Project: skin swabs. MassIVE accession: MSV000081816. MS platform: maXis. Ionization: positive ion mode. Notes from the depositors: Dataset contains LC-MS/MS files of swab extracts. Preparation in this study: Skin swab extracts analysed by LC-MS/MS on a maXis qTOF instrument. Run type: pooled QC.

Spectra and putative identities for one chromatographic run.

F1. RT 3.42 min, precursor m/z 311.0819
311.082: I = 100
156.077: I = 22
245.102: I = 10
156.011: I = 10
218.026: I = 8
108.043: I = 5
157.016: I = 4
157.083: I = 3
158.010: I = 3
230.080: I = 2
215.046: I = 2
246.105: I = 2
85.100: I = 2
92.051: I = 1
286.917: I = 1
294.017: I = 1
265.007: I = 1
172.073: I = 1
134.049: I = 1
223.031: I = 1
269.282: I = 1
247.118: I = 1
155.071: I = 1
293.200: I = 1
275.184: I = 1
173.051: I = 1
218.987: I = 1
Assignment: [M+H]+ of C12H14N4O4S. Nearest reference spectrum Sulfadimethoxine, COc1cc(NS(=O)(=O)c2ccc(N)cc2)nc(OC)n1; the fit is partial, so an isomer is as likely. The isomer Sulfadoxine (COc1ncnc(NS(=O)(=O)c2ccc(N)cc2)c1OC) fits about as well. Class: Benzene and substituted derivatives.
Annotated peaks: 92.051 C3H10NS+ | 108.043 C6H6NO+ | 156.011 C6H6NO2S+ | 156.077 C6H10N3O2+ | 218.026 C11H8NO2S+ loss of CH7N3O2 | 245.102 C12H13N4O2+ loss of H2O2S | 247.118 C12H15N4O2+ loss of O2S | 311.082 C12H15N4O4S+ precursor

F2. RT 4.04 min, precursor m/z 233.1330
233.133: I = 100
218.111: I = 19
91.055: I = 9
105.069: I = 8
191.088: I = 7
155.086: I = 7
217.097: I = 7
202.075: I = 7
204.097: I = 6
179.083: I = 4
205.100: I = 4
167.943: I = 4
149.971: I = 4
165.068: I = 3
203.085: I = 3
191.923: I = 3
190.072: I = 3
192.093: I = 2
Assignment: Composition C18H17+; not identified further. May be an in-source fragment.
Annotated peaks: 91.055 C7H7+ | 105.069 C8H9+ | 155.086 C12H11+ loss of C6H6 | 165.068 C13H9+ loss of C5H8 | 203.085 C16H11+ loss of C2H6 | 205.100 C16H13+ loss of C2H4 | 233.133 C18H17+ precursor

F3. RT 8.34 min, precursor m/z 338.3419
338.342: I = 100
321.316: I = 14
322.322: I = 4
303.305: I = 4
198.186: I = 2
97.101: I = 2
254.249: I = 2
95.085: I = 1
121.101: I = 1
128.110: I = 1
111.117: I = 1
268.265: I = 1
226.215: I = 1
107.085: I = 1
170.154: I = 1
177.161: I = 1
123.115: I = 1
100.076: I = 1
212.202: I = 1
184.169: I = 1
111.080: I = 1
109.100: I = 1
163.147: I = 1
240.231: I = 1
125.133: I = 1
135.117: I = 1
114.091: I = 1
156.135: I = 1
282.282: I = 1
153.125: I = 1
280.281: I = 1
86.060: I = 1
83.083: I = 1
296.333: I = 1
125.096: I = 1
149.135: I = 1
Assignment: Lipid FA 22:1 amide (C22H43NO, [M+H]+); chains and positions are not fixed.
Annotated peaks: 86.060 C4H8NO+ | 95.085 C7H11+ | 97.101 C7H13+ | 100.076 C5H10NO+ | 107.085 C8H11+ | 109.100 C8H13+ | 111.080 C7H11O+ | 111.117 C8H15+ | 114.091 C6H12NO+ | 121.101 C9H13+ | 123.115 C9H15+ | 125.096 C8H13O+ | 125.133 C9H17+ | 135.117 C10H15+ | 163.147 C12H19+ | 170.154 C10H20NO+ | 177.161 C13H21+ | 184.169 C11H22NO+ | 198.186 C12H24NO+ | 212.202 C13H26NO+ | 226.215 C14H28NO+ | 240.231 C15H30NO+ loss of C7H14 | 254.249 C16H32NO+ loss of C6H12 | 268.265 C17H34NO+ loss of C5H10 | 296.333 C20H42N+ loss of C2H2O | 303.305 C22H39+ loss of H2O + NH3 | 321.316 C22H41O+ loss of NH3 | 338.342 C22H44NO+ precursor

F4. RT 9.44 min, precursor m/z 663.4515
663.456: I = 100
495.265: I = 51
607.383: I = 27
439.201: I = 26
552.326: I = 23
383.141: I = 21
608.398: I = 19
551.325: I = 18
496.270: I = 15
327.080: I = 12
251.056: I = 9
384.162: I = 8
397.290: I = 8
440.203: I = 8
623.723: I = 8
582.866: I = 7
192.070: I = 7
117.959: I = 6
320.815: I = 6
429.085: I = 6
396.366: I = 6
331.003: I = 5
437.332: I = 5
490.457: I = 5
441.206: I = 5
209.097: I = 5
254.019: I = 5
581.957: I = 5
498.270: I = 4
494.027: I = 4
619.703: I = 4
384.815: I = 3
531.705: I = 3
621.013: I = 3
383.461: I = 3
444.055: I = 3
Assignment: Tentative: Tris(2,4-di-tert-butylphenyl)phosphate (C42H63O4P, [M+H]+), CC(C)(C)c1ccc(OP(=O)(Oc2ccc(C(C)(C)C)cc2C(C)(C)C)Oc2ccc(C(C)(C)C)cc2C(C)(C)C)c(C(C)(C)C)c1, or a close isomer.
Annotated peaks: 383.141 C22H24O4P+ | 439.201 C26H32O4P+ | 495.265 C30H40O4P+ | 551.325 C34H48O4P+ | 663.456 C42H64O4P+ precursor
